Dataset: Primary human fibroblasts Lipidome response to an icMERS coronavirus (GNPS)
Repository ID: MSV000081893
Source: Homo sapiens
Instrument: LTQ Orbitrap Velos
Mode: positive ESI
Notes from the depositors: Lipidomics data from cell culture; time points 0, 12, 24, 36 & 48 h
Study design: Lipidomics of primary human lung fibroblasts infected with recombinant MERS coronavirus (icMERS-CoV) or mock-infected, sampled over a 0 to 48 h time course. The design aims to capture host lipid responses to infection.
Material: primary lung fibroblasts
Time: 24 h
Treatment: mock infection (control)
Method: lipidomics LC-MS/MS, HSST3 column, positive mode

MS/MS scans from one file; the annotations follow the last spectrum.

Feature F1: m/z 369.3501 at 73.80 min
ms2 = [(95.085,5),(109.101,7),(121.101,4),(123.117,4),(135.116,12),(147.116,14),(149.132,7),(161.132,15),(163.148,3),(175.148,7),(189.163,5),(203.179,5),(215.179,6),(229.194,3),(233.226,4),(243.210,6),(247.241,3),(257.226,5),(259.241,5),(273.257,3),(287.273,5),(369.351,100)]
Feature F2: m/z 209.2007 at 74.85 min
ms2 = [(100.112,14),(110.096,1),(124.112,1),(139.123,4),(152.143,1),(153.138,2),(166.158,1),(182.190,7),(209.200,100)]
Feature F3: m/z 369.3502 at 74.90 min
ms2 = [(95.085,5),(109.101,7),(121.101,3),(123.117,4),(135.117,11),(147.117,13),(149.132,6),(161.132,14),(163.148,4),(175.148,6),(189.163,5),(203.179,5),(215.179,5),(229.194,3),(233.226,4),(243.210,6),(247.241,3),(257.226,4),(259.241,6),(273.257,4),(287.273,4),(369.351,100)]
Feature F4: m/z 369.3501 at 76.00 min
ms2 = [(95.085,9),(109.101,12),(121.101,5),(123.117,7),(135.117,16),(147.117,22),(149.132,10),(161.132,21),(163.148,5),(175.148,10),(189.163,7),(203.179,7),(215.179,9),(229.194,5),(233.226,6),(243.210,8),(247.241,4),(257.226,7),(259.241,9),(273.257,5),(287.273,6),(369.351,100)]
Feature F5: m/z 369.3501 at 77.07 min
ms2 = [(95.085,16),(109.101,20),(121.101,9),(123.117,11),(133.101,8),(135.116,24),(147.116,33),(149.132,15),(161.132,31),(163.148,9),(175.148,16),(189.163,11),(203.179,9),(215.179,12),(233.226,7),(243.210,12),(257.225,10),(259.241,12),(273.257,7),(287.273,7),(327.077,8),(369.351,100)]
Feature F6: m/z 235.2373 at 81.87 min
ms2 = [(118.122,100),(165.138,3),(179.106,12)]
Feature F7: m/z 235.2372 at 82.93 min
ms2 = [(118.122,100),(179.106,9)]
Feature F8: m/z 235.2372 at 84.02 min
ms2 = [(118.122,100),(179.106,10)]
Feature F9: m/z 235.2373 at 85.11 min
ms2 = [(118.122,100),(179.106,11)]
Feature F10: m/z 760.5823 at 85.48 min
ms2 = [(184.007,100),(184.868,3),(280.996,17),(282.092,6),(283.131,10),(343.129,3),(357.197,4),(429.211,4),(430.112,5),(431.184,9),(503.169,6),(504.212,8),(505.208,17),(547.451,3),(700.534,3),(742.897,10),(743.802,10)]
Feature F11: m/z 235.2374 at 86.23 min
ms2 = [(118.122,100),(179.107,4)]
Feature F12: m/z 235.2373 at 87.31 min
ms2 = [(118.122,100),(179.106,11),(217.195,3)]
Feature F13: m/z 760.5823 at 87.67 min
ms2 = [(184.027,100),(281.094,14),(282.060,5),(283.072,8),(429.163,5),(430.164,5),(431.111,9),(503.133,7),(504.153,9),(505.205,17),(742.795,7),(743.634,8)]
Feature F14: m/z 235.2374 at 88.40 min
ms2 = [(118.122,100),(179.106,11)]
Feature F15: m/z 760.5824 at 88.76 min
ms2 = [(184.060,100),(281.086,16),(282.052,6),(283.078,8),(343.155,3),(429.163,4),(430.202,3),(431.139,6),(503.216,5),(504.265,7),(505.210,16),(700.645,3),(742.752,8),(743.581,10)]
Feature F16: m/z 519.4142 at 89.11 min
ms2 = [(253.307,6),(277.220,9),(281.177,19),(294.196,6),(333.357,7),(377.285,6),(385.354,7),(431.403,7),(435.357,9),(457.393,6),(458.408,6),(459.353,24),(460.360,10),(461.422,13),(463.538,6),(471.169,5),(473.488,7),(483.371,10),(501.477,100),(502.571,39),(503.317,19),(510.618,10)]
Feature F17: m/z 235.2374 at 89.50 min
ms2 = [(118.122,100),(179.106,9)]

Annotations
F1 (369.3501): Ion formula C27H45+; adduct and structure open. Likely class: Steroids and steroid derivatives.
Fragment ions: 95.085 = C7H11+; 109.101 = C8H13+; 121.101 = C9H13+; 123.117 = C9H15+; 135.116 = C10H15+; 147.116 = C11H15+; 149.132 = C11H17+; 161.132 = C12H17+; 163.148 = C12H19+; 175.148 = C13H19+; 189.163 = C14H21+; 203.179 = C15H23+; 215.179 = C16H23+; 229.194 = C17H25+; 233.226 = C17H29+; 243.210 = C18H27+; 247.241 = C18H31+; 257.226 = C19H29+; 259.241 = C19H31+; 273.257 = C20H33+ (C7H12 lost); 287.273 = C21H35+ (C6H10 lost); 369.351 = C27H45+ precursor
F2 (209.2007): C13H25N2+; most likely C13H24N2 as [M+H]+. No structure assigned.
Fragment ions: 100.112 = C6H14N+; 110.096 = C7H12N+ (C6H13N lost); 139.123 = C8H15N2+ (C5H10 lost); 152.143 = C10H18N+ (C3H7N lost); 153.138 = C9H17N2+ (C4H8 lost); 166.158 = C11H20N+ (C2H5N lost); 182.190 = C12H24N+ (HCN lost); 209.200 = C13H25N2+ precursor
F3 (369.3502): Ion formula C27H45+; adduct and structure open. Estimated probability 1.00.
Fragment ions: 95.085 = C7H11+; 109.101 = C8H13+; 121.101 = C9H13+; 123.117 = C9H15+; 135.117 = C10H15+; 147.117 = C11H15+; 149.132 = C11H17+; 161.132 = C12H17+; 163.148 = C12H19+; 175.148 = C13H19+; 189.163 = C14H21+; 203.179 = C15H23+; 215.179 = C16H23+; 229.194 = C17H25+; 233.226 = C17H29+; 243.210 = C18H27+; 247.241 = C18H31+; 257.226 = C19H29+; 259.241 = C19H31+; 273.257 = C20H33+ (C7H12 lost); 287.273 = C21H35+ (C6H10 lost); 369.351 = C27H45+ precursor
F4 (369.3501): Ion formula C27H45+; adduct and structure open.
Fragment ions: 95.085 = C7H11+; 109.101 = C8H13+; 121.101 = C9H13+; 123.117 = C9H15+; 135.117 = C10H15+; 147.117 = C11H15+; 149.132 = C11H17+; 161.132 = C12H17+; 163.148 = C12H19+; 175.148 = C13H19+; 189.163 = C14H21+; 203.179 = C15H23+; 215.179 = C16H23+; 229.194 = C17H25+; 233.226 = C17H29+; 243.210 = C18H27+; 247.241 = C18H31+; 257.226 = C19H29+; 259.241 = C19H31+; 273.257 = C20H33+ (C7H12 lost); 287.273 = C21H35+ (C6H10 lost); 369.351 = C27H45+ precursor
F5 (369.3501): Ion formula C27H45+; adduct and structure open.
Fragment ions: 95.085 = C7H11+; 109.101 = C8H13+; 121.101 = C9H13+; 123.117 = C9H15+; 133.101 = C10H13+; 135.116 = C10H15+; 147.116 = C11H15+; 149.132 = C11H17+; 161.132 = C12H17+; 163.148 = C12H19+; 175.148 = C13H19+; 189.163 = C14H21+; 203.179 = C15H23+; 215.179 = C16H23+; 233.226 = C17H29+; 243.210 = C18H27+; 257.225 = C19H29+; 259.241 = C19H31+; 273.257 = C20H33+ (C7H12 lost); 287.273 = C21H35+ (C6H10 lost); 369.351 = C27H45+ precursor
F6 (235.2373): Ion formula C12H31N2O2+; adduct and structure open. Estimated probability 0.97.
Fragment ions: 118.122 = C6H16NO+
F7 (235.2372): Ion formula C12H31N2O2+; adduct and structure open. Estimated probability 0.97.
Fragment ions: 118.122 = C6H16NO+
F8 (235.2372): Ion formula C12H31N2O2+; adduct and structure open.
Fragment ions: 118.122 = C6H16NO+
F9 (235.2373): Ion formula C12H31N2O2+; adduct and structure open.
Fragment ions: 118.122 = C6H16NO+
F10 (760.5823): Ion formula C42H83NO8P+; adduct and structure open. Estimated probability 0.97.
Fragment ions: 283.131 = C11H24O6P+
F11 (235.2374): Ion formula C12H31N2O2+; adduct and structure open. Estimated probability 0.97.
Fragment ions: 118.122 = C6H16NO+
F12 (235.2373): Ion formula C12H31N2O2+; adduct and structure open.
Fragment ions: 118.122 = C6H16NO+
F13 (760.5823): Ion formula C42H83NO8P+; adduct and structure open. Likely class: Glycerophospholipids.
Fragment ions: 184.027 = C8H9O3P+•; 283.072 = C13H16O5P+
F14 (235.2374): Ion formula C12H31N2O2+; adduct and structure open. Estimated probability 0.97.
Fragment ions: 118.122 = C6H16NO+
F15 (760.5824): Ion formula C42H83NO8P+; adduct and structure open.
Fragment ions: 184.060 = C8H10NO4+
F16 (519.4142): Not annotated.
F17 (235.2374): Ion formula C12H31N2O2+; adduct and structure open. Estimated probability 0.97.
Fragment ions: 118.122 = C6H16NO+
